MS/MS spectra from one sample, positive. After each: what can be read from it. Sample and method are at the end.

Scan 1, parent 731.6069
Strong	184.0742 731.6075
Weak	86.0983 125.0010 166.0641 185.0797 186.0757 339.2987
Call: Level 3: SM 36:1;O2 | C41H83N2O6P | [M+H]+. It comes off at 13.5 min.

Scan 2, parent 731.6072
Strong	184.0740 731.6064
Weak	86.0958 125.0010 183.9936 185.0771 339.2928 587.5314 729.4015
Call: Level 3: SM 36:1;O2 | C41H83N2O6P | [M+H]+. It comes off at 13.5 min.

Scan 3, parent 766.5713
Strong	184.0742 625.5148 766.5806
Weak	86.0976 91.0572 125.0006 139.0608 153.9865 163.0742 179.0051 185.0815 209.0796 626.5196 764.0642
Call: [M+H]+ of PC O-36:5, C44H80NO7P (rule-based lipid annotation). It comes off at 13.7 min.

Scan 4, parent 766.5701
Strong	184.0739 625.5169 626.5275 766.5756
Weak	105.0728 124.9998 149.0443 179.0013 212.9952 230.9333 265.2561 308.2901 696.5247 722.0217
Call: ether phosphatidylcholine; PC O-36:5; C44H80NO7P; [M+H]+. It comes off at 13.7 min.

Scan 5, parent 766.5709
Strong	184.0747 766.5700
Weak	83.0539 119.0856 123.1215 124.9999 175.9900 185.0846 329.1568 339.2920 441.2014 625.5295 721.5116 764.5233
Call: Lipid: PC O-36:5 (C44H80NO7P, [M+H]+). It comes off at 13.7 min.

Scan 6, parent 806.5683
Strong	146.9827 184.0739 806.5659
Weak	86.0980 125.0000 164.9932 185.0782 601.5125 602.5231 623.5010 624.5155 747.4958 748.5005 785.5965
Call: Likely formula C46H80NO8P ([M+H]+, ion C46H81NO8P+). Likely class: Glycerophospholipids. It comes off at 13.7 min.

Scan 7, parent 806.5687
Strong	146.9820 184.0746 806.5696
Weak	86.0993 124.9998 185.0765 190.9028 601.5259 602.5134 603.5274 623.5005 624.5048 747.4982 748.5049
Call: Likely formula C46H80NO8P ([M+H]+, ion C46H81NO8P+). Likely class: Glycerophospholipids. It comes off at 13.8 min.

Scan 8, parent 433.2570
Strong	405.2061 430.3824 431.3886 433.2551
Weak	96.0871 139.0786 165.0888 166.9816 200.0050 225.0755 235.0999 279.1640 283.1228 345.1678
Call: Not annotated. It comes off at 14.1 min.

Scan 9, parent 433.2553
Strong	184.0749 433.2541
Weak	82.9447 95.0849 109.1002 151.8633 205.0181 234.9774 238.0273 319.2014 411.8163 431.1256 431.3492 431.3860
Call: Not annotated. It comes off at 14.2 min.

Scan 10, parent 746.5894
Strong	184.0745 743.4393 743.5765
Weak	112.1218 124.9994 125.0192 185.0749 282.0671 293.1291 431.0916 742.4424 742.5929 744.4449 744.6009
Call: Unknown. It comes off at 14.2 min.

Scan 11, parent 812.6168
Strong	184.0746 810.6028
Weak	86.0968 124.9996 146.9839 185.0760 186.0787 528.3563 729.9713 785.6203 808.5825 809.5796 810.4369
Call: Lipid: PC 38:3 (C46H86NO8P, [M+H]+). Sum composition; the individual chains are not resolved. It comes off at 14.3 min.

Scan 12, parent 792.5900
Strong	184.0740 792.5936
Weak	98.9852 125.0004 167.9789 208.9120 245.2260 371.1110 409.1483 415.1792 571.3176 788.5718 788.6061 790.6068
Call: Lipid: PC O-38:6 (C46H82NO7P, [M+H]+). It comes off at 14.3 min.

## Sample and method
Organism: Homo sapiens
Mass spectrometer: maXis 4G
Preparation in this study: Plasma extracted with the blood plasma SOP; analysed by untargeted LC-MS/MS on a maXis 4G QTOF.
Clinical group: healthy
Material: blood plasma
Dataset: Nobel twin study blood plasma
